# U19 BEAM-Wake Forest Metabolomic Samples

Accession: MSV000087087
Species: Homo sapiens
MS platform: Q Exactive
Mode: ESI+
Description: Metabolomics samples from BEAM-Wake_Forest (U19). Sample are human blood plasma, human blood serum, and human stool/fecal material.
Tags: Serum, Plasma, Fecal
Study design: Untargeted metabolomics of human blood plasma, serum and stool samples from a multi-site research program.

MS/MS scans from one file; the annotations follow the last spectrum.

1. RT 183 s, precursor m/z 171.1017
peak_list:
- [97.1012, 100, "C7H13+ (C2H2O3 lost)"]
- [55.0547, 98, "C4H7+ (C5H8O3 lost)"]
- [83.0857, 59, "C6H11+ (C3H4O3 lost)"]
- [125.0963, 27, "C8H13O+ (CH2O2 lost)"]
- [107.0856, 21, "C8H11+ (CH2O2 + H2O lost)"]
- [69.0702, 19, "C5H9+ (C4H6O3 lost)"]
- [67.0546, 19, "C5H7+ (C4H8O3 lost)"]
- [81.0700, 18, "C6H9+ (C3H6O3 lost)"]
- [79.0544, 18, "C6H7+ (C3H8O3 lost)"]
- [100.1121, 11]
- [69.0338, 10, "C4H5O+ (C5H10O2 lost)"]
- [55.0184, 8, "C3H3O+ (C6H12O2 lost)"]
- [98.1046, 8]
- [93.0699, 6, "C7H9+ (C2H6O3 lost)"]
- [83.0493, 5, "C5H7O+ (C4H8O2 lost)"]
- [56.0581, 5]
- [109.1013, 4, "C8H13+ (CH2O3 lost)"]
- [142.1467, 4]
- [84.0890, 4]
- [95.0856, 3]
- [111.0806, 3]
- [101.0962, 3]
2. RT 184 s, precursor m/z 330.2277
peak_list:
- [155.1068, 100, "C9H15O2+ (C8H17NO3 lost)"]
- [95.0855, 32, "C7H11+"]
- [137.0965, 23, "C9H13O+ (C8H19NO4 lost)"]
- [267.1591, 22, "C15H23O4+ (C2H9NO lost)"]
- [150.0915, 21, "C9H12NO+ (C8H20O4 lost)"]
- [159.0763, 18]
- [125.0964, 18, "C8H13O+"]
- [313.1763, 17]
- [149.0599, 17, "C9H9O2+ (C8H23NO3 lost)"]
- [99.0441, 17, "C5H7O2+"]
- [119.0858, 17, "C9H11+"]
- [130.0655, 16]
- [188.0710, 16]
- [295.1658, 15]
- [174.0915, 15, "C11H12NO+ (C6H20O4 lost)"]
- [295.1907, 13, "C17H27O4+ (H2O + NH3 lost)"]
- [277.1801, 13, "C17H25O3+ (2 H2O + NH3 lost)"]
- [191.1182, 12]
- [109.1014, 11, "C8H13+"]
- [156.1101, 11]
- [167.1066, 11, "C10H15O2+ (C7H17NO3 lost)"]
- [93.0699, 10, "C7H9+"]
3. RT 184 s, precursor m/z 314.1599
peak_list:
- [126.0916, 100, "C7H12NO+ (C8H12O5 lost)"]
- [83.0857, 32, "C6H11+"]
- [55.0547, 17, "C4H7+"]
- [236.1281, 15, "C13H18NO3+ (C2H6O3 lost)"]
- [296.1492, 11, "C15H22NO5+ (H2O lost)"]
- [314.1597, 9, "precursor"]
- [278.1387, 8, "C15H20NO4+ (2 H2O lost)"]
- [127.0949, 8]
- [250.1438, 6, "C14H20NO3+ (CH2O2 + H2O lost)"]
- [196.1337, 5, "C11H18NO2+ (C4H6O4 lost)"]
- [101.0234, 3]
- [208.1336, 3]
- [237.1314, 2]
- [84.0890, 2]
4. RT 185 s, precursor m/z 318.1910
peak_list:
- [99.0441, 100, "C5H7O2+"]
- [283.1542, 69, "C15H23O5+ (H2O + NH3 lost)"]
- [132.0295, 50]
- [165.0912, 48, "C10H13O2+ (C5H15NO4 lost)"]
- [176.1183, 46]
- [101.0598, 42, "C5H9O2+"]
- [126.0552, 42]
- [183.1020, 42, "C10H15O3+ (C5H13NO3 lost)"]
- [120.0810, 37]
- [71.0494, 35, "C4H7O+"]
- [223.1329, 34, "C13H19O3+ (C2H9NO3 lost)"]
- [166.0863, 30, "C9H12NO2+ (C6H16O4 lost)"]
- [97.0648, 29, "C6H9O+"]
- [95.0856, 27, "C7H11+"]
- [267.1953, 27]
- [93.0700, 25, "C7H9+"]
- [125.0601, 25, "C7H9O2+ (C8H19NO4 lost)"]
- [137.0965, 23, "C9H13O+ (C6H15NO5 lost)"]
- [123.0806, 22, "C8H11O+ (C7H17NO5 lost)"]
- [95.0491, 22, "C6H7O+"]
- [138.0918, 21]
- [111.0806, 21, "C7H11O+"]
5. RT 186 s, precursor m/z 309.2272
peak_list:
- [59.0496, 100, "C3H7O+"]
- [117.0912, 18, "C6H13O2+ (C9H20O4 lost)"]
- [153.0409, 12]
- [81.0700, 8, "C6H9+"]
- [123.0807, 8, "C8H11O+ (C7H22O5 lost)"]
- [107.0492, 8, "C7H7O+"]
- [57.0340, 7, "C3H5O+"]
- [162.0584, 7]
- [125.0964, 7, "C8H13O+ (C7H20O5 lost)"]
- [107.0857, 7, "C8H11+"]
- [144.0480, 6]
- [95.0856, 6, "C7H11+"]
- [291.1951, 6]
- [85.0649, 6, "C5H9O+"]
- [93.0699, 5, "C7H9+"]
- [121.1014, 5, "C9H13+ (C6H20O6 lost)"]
- [133.1015, 5, "C10H13+ (C5H20O6 lost)"]
- [99.0805, 5, "C6H11O+"]
- [95.0491, 5, "C6H7O+"]
- [109.0649, 5, "C7H9O+"]
- [166.1228, 5]
- [166.0864, 4]
6. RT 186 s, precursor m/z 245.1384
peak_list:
- [245.1383, 100, "precursor"]
- [121.1013, 82, "C9H13+ (C3H8O5 lost)"]
- [163.1116, 52, "C11H15O+ (CH6O4 lost)"]
- [227.1278, 47, "C12H19O4+ (H2O lost)"]
- [139.1121, 36, "C9H15O+ (C3H6O4 lost)"]
- [135.1171, 27, "C10H15+ (C2H6O5 lost)"]
- [185.1175, 25, "C10H17O3+ (C2H4O2 lost)"]
- [145.1013, 22, "C11H13+ (CH8O5 lost)"]
- [194.1180, 19]
- [81.0700, 19, "C6H9+ (C6H12O5 lost)"]
- [229.1434, 18]
- [93.0699, 17, "C7H9+ (C5H12O5 lost)"]
- [181.1224, 15, "C11H17O2+ (CH2O2 + H2O lost)"]
- [79.0544, 15, "C6H7+ (C6H14O5 lost)"]
- [147.1170, 13, "C11H15+ (CH6O5 lost)"]
- [107.0856, 13, "C8H11+ (C4H10O5 lost)"]
- [119.0857, 13, "C9H11+ (C3H10O5 lost)"]
- [111.1169, 12, "C8H15+ (C4H6O5 lost)"]
- [209.1174, 11, "C12H17O3+ (2 H2O lost)"]
- [126.0915, 11]
- [95.0855, 10, "C7H11+ (C5H10O5 lost)"]
- [67.0545, 9, "C5H7+ (C7H14O5 lost)"]
7. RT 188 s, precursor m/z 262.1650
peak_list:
- [245.1384, 100, "C12H21O5+ (NH3 lost)"]
- [227.1278, 31, "C12H19O4+ (H2O + NH3 lost)"]
- [121.1014, 27, "C9H13+ (C3H11NO5 lost)"]
- [163.1117, 18, "C11H15O+ (CH9NO4 lost)"]
- [139.1121, 16, "C9H15O+ (C3H9NO4 lost)"]
- [246.1417, 12]
- [135.1171, 7, "C10H15+ (C2H9NO5 lost)"]
- [181.1226, 7, "C11H17O2+ (CH7NO3 lost)"]
- [209.1175, 6, "C12H17O3+ (2 H2O + NH3 lost)"]
- [145.1014, 6, "C11H13+ (CH11NO5 lost)"]
- [185.1176, 5, "C10H17O3+ (C2H7NO2 lost)"]
- [111.1170, 5, "C8H15+ (C4H9NO5 lost)"]
- [93.0700, 4, "C7H9+ (C5H15NO5 lost)"]
- [191.1070, 4, "C12H15O2+ (H9NO3 lost)"]
- [81.0701, 4, "C6H9+ (C6H15NO5 lost)"]
- [228.1312, 4]
- [79.0544, 4]
- [119.0858, 4]
- [167.1068, 4]
- [95.0856, 4]
- [107.0857, 3]
- [69.0702, 3]
8. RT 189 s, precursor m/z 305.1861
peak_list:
- [180.1021, 100, "C10H14NO2+ (C7H11NO lost)"]
- [166.0863, 30, "C9H12NO2+ (C8H13NO lost)"]
- [138.0917, 19, "C8H12NO+ (C9H13NO2 lost)"]
- [245.1648, 16, "C15H21N2O+ (C2H4O2 lost)"]
- [181.1054, 12]
- [305.1859, 11, "precursor"]
- [124.0760, 8, "C7H10NO+ (C10H15NO2 lost)"]
- [95.0855, 8, "C7H11+"]
- [108.0808, 7, "C7H10N+ (C10H15NO3 lost)"]
- [137.0461, 6]
- [168.1020, 5, "C9H14NO2+ (C8H11NO lost)"]
- [120.0810, 4]
- [246.1684, 3]
- [164.0706, 3]
- [67.0546, 2]
- [162.0913, 2]
- [167.0896, 2]
9. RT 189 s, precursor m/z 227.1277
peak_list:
- [121.1014, 100, "C9H13+ (C3H6O4 lost)"]
- [95.0856, 64, "C7H11+ (C5H8O4 lost)"]
- [163.1118, 44, "C11H15O+ (CH2O2 + H2O lost)"]
- [93.0699, 43, "C7H9+ (C5H10O4 lost)"]
- [99.0441, 42, "C5H7O2+ (C7H12O2 lost)"]
- [81.0700, 39, "C6H9+ (C6H10O4 lost)"]
- [139.1121, 36, "C9H15O+ (C3H4O3 lost)"]
- [107.0856, 35, "C8H11+ (C4H8O4 lost)"]
- [135.1171, 31, "C10H15+ (C2H4O4 lost)"]
- [145.1014, 31, "C11H13+ (CH6O4 lost)"]
- [79.0544, 31, "C6H7+ (C6H12O4 lost)"]
- [109.1013, 30, "C8H13+ (C4H6O4 lost)"]
- [123.0806, 28, "C8H11O+ (C4H8O3 lost)"]
- [119.0857, 28, "C9H11+ (C3H8O4 lost)"]
- [191.1070, 24, "C12H15O2+ (2 H2O lost)"]
- [151.1119, 20, "C10H15O+ (C2H4O3 lost)"]
- [67.0546, 19, "C5H7+ (C7H12O4 lost)"]
- [71.0494, 18, "C4H7O+ (C8H12O3 lost)"]
- [69.0702, 17, "C5H9+ (C7H10O4 lost)"]
- [133.1015, 17, "C10H13+ (C2H6O4 lost)"]
- [95.0492, 17, "C6H7O+ (C6H12O3 lost)"]
- [209.1175, 17, "C12H17O3+ (H2O lost)"]
10. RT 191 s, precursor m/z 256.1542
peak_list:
- [95.0856, 100, "C7H11+ (C6H11NO4 lost)"]
- [241.1434, 74]
- [181.1225, 62, "C11H17O2+ (C2H5NO2 lost)"]
- [121.1014, 59, "C9H13+ (C4H9NO4 lost)"]
- [149.0599, 58]
- [101.0598, 43, "C5H9O2+ (C8H13NO2 lost)"]
- [129.0549, 42, "C6H9O3+ (C7H13NO lost)"]
- [223.1329, 33]
- [163.1117, 30, "C11H15O+ (C2H7NO3 lost)"]
- [183.1019, 30, "C10H15O3+ (C3H7NO lost)"]
- [167.0858, 26, "C13H11+ (H11NO4 lost)"]
- [139.1120, 23, "C9H15O+ (C4H7NO3 lost)"]
- [89.0598, 22, "C4H9O2+ (C9H13NO2 lost)"]
- [105.0336, 16, "C7H5O+ (C6H17NO3 lost)"]
- [86.0601, 16]
- [221.1171, 15, "C13H17O3+ (H2O + NH3 lost)"]
- [205.1227, 15]
- [119.0857, 13, "C9H11+ (C4H11NO4 lost)"]
- [165.0913, 13, "C10H13O2+ (C3H9NO2 lost)"]
- [133.0864, 12, "C6H13O3+ (C7H9NO lost)"]
- [239.1481, 11]
- [141.0915, 11, "C8H13O2+ (C5H9NO2 lost)"]
11. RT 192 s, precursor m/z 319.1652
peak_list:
- [166.0864, 100, "C9H12NO2+ (C8H11NO2 lost)"]
- [148.0759, 94, "C9H10NO+ (C8H13NO3 lost)"]
- [194.0817, 53, "C10H12NO3+ (C7H11NO lost)"]
- [273.1598, 27, "C16H21N2O2+ (CH2O2 lost)"]
- [301.1547, 14, "C17H21N2O3+ (H2O lost)"]
- [167.0897, 10]
- [149.0791, 8]
- [195.0850, 6]
- [274.1633, 6]
- [124.0760, 5, "C7H10NO+ (C10H13NO3 lost)"]
- [231.1492, 4, "C14H19N2O+ (C3H4O3 lost)"]
- [176.0708, 4]
- [319.1654, 3, "precursor"]
- [259.1442, 3]
- [302.1584, 3]
- [291.1702, 3]
- [126.0916, 3]
- [136.0762, 2]
- [132.0812, 2]
- [135.0681, 2]
- [106.0652, 2]
- [149.0839, 2]
12. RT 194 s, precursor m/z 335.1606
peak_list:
- [257.1284, 100, "C15H17N2O2+ (C2H6O3 lost)"]
- [303.1339, 55, "C16H19N2O4+ (CH4O lost)"]
- [285.1234, 38, "C16H17N2O3+ (CH6O2 lost)"]
- [258.1320, 19]
- [304.1373, 11]
- [229.1335, 9, "C14H17N2O+ (C3H6O4 lost)"]
- [243.1129, 8, "C14H15N2O2+ (C3H8O3 lost)"]
- [286.1267, 8]
- [210.1128, 8, "C11H16NO3+ (C6H7NO2 lost)"]
- [259.1446, 6, "C15H19N2O2+ (C2H4O3 lost)"]
- [130.0655, 3]
- [176.0709, 2]
13. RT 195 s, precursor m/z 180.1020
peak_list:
- [180.1021, 100, "precursor"]
- [111.0806, 34, "C7H11O+ (C3H3NO lost)"]
- [83.0493, 27, "C5H7O+ (C5H7NO lost)"]
- [121.1014, 20, "C9H13+ (CHNO2 lost)"]
- [93.0699, 19, "C7H9+ (C3H5NO2 lost)"]
- [163.1117, 18]
- [111.9685, 17]
- [138.0917, 16, "C8H12NO+ (C2H2O lost)"]
- [67.0545, 12, "C5H7+ (C5H7NO2 lost)"]
- [135.1171, 12]
- [55.0184, 12, "C3H3O+ (C7H11NO lost)"]
- [81.0700, 11, "C6H9+ (C4H5NO2 lost)"]
- [107.0856, 11, "C8H11+ (C2H3NO2 lost)"]
- [153.1275, 11]
- [79.0544, 11, "C6H7+ (C4H7NO2 lost)"]
- [145.1014, 10]
- [120.0810, 9, "C8H10N+ (C2H4O2 lost)"]
- [121.0888, 8, "C8H11N+•"]
- [119.0858, 8, "C9H11+ (CH3NO2 lost)"]
- [95.0492, 6, "C6H7O+ (C4H7NO lost)"]
- [91.0543, 6, "C7H7+ (C3H7NO2 lost)"]
- [162.0915, 6, "C10H12NO+ (H2O lost)"]
14. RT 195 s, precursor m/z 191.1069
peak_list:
- [163.1117, 100, "C11H15O+ (CO lost)"]
- [191.1070, 98, "precursor"]
- [145.1014, 58, "C11H13+ (CH2O2 lost)"]
- [133.1015, 56, "C10H13+ (C2H2O2 lost)"]
- [173.0964, 40, "C12H13O+ (H2O lost)"]
- [131.0858, 37, "C10H11+ (C2H4O2 lost)"]
- [107.0856, 29, "C8H11+ (C4H4O2 lost)"]
- [121.1014, 28, "C9H13+ (C3H2O2 lost)"]
- [149.0963, 24, "C10H13O+ (C2H2O lost)"]
- [135.1172, 23, "C10H15+ (C2O2 lost)"]
- [93.0699, 22, "C7H9+ (C5H6O2 lost)"]
- [105.0700, 21, "C8H9+ (C4H6O2 lost)"]
- [147.1171, 21, "C11H15+ (CO2 lost)"]
- [119.0858, 21, "C9H11+ (C3H4O2 lost)"]
- [173.1328, 19]
- [91.0542, 16, "C7H7+ (C5H8O2 lost)"]
- [135.0807, 13, "C9H11O+ (C3H4O lost)"]
- [164.1151, 12]
- [81.0701, 12, "C6H9+ (C6H6O2 lost)"]
- [67.0546, 11, "C5H7+ (C7H8O2 lost)"]
- [79.0544, 10, "C6H7+ (C6H8O2 lost)"]
- [117.0701, 9, "C9H9+ (C3H6O2 lost)"]
15. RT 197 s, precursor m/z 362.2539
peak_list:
- [291.1955, 100, "C18H27O3+ (H9NO3 lost)"]
- [81.0701, 93, "C6H9+"]
- [309.2062, 73, "C18H29O4+ (2 H2O + NH3 lost)"]
- [166.0863, 61, "C9H12NO2+ (C9H24O4 lost)"]
- [107.0856, 56, "C8H11+"]
- [148.0760, 56]
- [93.0699, 54, "C7H9+"]
- [121.1014, 53, "C9H13+"]
- [95.0856, 51, "C7H11+"]
- [109.0649, 51, "C7H9O+"]
- [125.0963, 47, "C8H13O+"]
- [97.0649, 47, "C6H9O+"]
- [119.0858, 46, "C9H11+"]
- [69.0702, 44, "C5H9+"]
- [273.1848, 42, "C18H25O2+ (H11NO4 lost)"]
- [67.0546, 42, "C5H7+"]
- [137.0966, 40, "C9H13O+"]
- [109.1014, 38, "C8H13+"]
- [81.0337, 37, "C5H5O+"]
- [123.0807, 37, "C8H11O+"]
- [133.1015, 36, "C10H13+"]
- [99.0805, 33, "C6H11O+"]
16. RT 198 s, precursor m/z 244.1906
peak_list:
- [143.1069, 100, "C8H15O2+ (C5H11NO lost)"]
- [209.1539, 75, "C13H21O2+ (H2O + NH3 lost)"]
- [191.1069, 65]
- [181.1225, 52, "C11H17O2+ (C2H9NO lost)"]
- [119.0857, 50, "C9H11+ (C4H15NO3 lost)"]
- [111.0442, 49, "C6H7O2+ (C7H19NO lost)"]
- [227.1277, 43]
- [163.1117, 42, "C11H15O+ (C2H11NO2 lost)"]
- [191.1432, 42, "C13H19O+ (2 H2O + NH3 lost)"]
- [173.1328, 40, "C13H17+ (H9NO3 lost)"]
- [133.1015, 40, "C10H13+ (C3H13NO3 lost)"]
- [125.0964, 39, "C8H13O+ (C5H13NO2 lost)"]
- [151.1119, 38, "C10H15O+ (C3H11NO2 lost)"]
- [71.0494, 31, "C4H7O+ (C9H19NO2 lost)"]
- [107.0857, 28, "C8H11+ (C5H15NO3 lost)"]
- [109.1014, 27, "C8H13+ (C5H13NO3 lost)"]
- [121.1014, 27, "C9H13+ (C4H13NO3 lost)"]
- [95.0856, 25, "C7H11+ (C6H15NO3 lost)"]
- [145.1014, 21, "C11H13+ (C2H13NO3 lost)"]
- [131.0859, 19, "C10H11+ (C3H15NO3 lost)"]
- [90.0550, 18]
- [209.1178, 17]
17. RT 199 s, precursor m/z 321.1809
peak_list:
- [168.1020, 100, "C9H14NO2+ (C8H11NO2 lost)"]
- [150.0915, 82, "C9H12NO+ (C8H13NO3 lost)"]
- [108.0809, 59, "C7H10N+"]
- [178.0865, 54, "C10H12NO2+ (C7H13NO2 lost)"]
- [126.0916, 45, "C7H12NO+ (C10H13NO3 lost)"]
- [275.1754, 34, "C16H23N2O2+ (CH2O2 lost)"]
- [303.1703, 25, "C17H23N2O3+ (H2O lost)"]
- [196.0973, 24, "C10H14NO3+ (C7H11NO lost)"]
- [83.0856, 18, "C6H11+"]
- [136.0760, 17, "C8H10NO+ (C9H15NO3 lost)"]
- [55.0547, 10, "C4H7+"]
- [169.1053, 10]
- [151.0948, 8]
- [321.1809, 8, "precursor"]
- [233.1649, 7, "C14H21N2O+ (C3H4O3 lost)"]
- [276.1789, 7]
- [179.0898, 7]
- [304.1738, 6]
- [293.1860, 5, "C16H25N2O3+ (CO lost)"]
- [109.0843, 5]
- [261.1598, 4, "C15H21N2O2+ (C2H4O2 lost)"]
- [134.0967, 4, "C9H12N+ (C8H13NO4 lost)"]
18. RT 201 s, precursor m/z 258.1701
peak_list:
- [155.1067, 100, "C9H15O2+ (C4H9NO2 lost)"]
- [86.0601, 53, "C4H8NO+ (C9H16O3 lost)"]
- [95.0855, 42, "C7H11+ (C6H13NO4 lost)"]
- [104.0707, 38, "C4H10NO2+ (C9H14O2 lost)"]
- [137.0965, 29, "C9H13O+ (C4H11NO3 lost)"]
- [109.1013, 19, "C8H13+ (C5H11NO4 lost)"]
- [119.0857, 19, "C9H11+ (C4H13NO4 lost)"]
- [258.1700, 12, "precursor"]
- [240.1594, 11, "C13H22NO3+ (H2O lost)"]
- [156.1099, 11]
- [87.0441, 8, "C4H7O2+ (C9H17NO2 lost)"]
- [93.0699, 8, "C7H9+ (C6H15NO4 lost)"]
- [222.1486, 6, "C13H20NO2+ (2 H2O lost)"]
- [225.1485, 6]
- [67.0545, 6, "C5H7+ (C8H17NO4 lost)"]
- [85.0285, 6, "C4H5O2+ (C9H19NO2 lost)"]
- [101.0598, 5, "C5H9O2+ (C8H15NO2 lost)"]
- [113.0598, 4, "C6H9O2+ (C7H15NO2 lost)"]
- [71.0494, 4]
- [55.0547, 3]
- [99.0439, 3]
- [111.0806, 3]
19. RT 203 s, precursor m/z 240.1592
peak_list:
- [205.1226, 100, "C13H17O2+ (H2O + NH3 lost)"]
- [163.0753, 54, "C10H11O2+ (C3H11NO lost)"]
- [159.1169, 39, "C12H15+ (CH7NO3 lost)"]
- [206.1260, 17]
- [240.1594, 7, "precursor"]
- [222.1488, 6, "C13H20NO2+ (H2O lost)"]
- [164.0789, 6]
- [177.0912, 6, "C11H13O2+ (C2H9NO lost)"]
- [167.0856, 5]
- [107.0492, 5, "C7H7O+ (C6H15NO2 lost)"]
- [160.1202, 5]
- [117.0700, 4]
- [119.0857, 3]
20. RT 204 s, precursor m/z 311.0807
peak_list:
- [311.0809, 100, "precursor"]
- [156.0768, 89, "C6H10N3O2+ (C6H5NO2S lost)"]
- [156.0115, 71, "C6H6NO2S+ (C6H9N3O2 lost)"]
- [108.0445, 42, "C6H6NO+"]
- [92.0495, 24, "C6H6N+"]
- [245.1033, 20, "C12H13N4O2+ (H2O2S lost)"]
- [218.0230, 13, "C6H8N3O4S+ (C6H7N lost)"]
- [157.0800, 6]
- [155.0691, 6]
- [157.0150, 5]
- [154.0613, 3, "C6H8N3O2+ (C6H7NO2S lost)"]
- [173.0585, 3]
- [109.0479, 3]
- [230.0801, 3]
- [127.0504, 3, "C5H7N2O2+ (C7H8N2O2S lost)"]
- [246.1073, 3]
- [68.0498, 2]
- [158.0072, 2]
- [93.0529, 2]

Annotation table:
1 (171.1017): The ion is C9H15O3+. Class: Lactones.
2 (330.2277): The ion is C17H32NO5+.
3 (314.1599): The ion is C15H24NO6+.
4 (318.1910): The ion is C15H28NO6+.
5 (309.2272): C15H33O6+; most likely C15H32O6 as [M+H]+. No structure assigned.
6 (245.1384): The ion is C12H21O5+.
7 (262.1650): The ion is C12H24NO5+.
8 (305.1861): The ion is C17H25N2O3+.
9 (227.1277): The ion is C12H19O4+. May be an in-source fragment. Co-elutes with 6, which gives this ion as a fragment: possibly formed in the source.
10 (256.1542): The ion is C13H22NO4+.
11 (319.1652): C17H23N2O4+; most likely C17H22N2O4 as [M+H]+. No structure assigned.
12 (335.1606): C17H23N2O5+; most likely C17H22N2O5 as [M+H]+. No structure assigned.
13 (180.1020): The ion is C10H14NO2+.
14 (191.1069): The ion is C12H15O2+.
15 (362.2539): The ion is C18H36NO6+.
16 (244.1906): C13H26NO3+; most likely C13H22O3 as [M+NH4]+. No structure assigned.
17 (321.1809): The ion is C17H25N2O4+.
18 (258.1701): C13H24NO4+; most likely C13H23NO4 as [M+H]+. No structure assigned.
19 (240.1592): The ion is C13H22NO3+. Class: Phenylpropanoic acids.
20 (311.0807): [M+H]+ of Sulfadimethoxine (C12H14N4O4S); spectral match. COc1cc(NS(=O)(=O)c2ccc(N)cc2)nc(OC)n1 Could also be Sulfadoxine (COc1ncnc(NS(=O)(=O)c2ccc(N)cc2)c1OC).
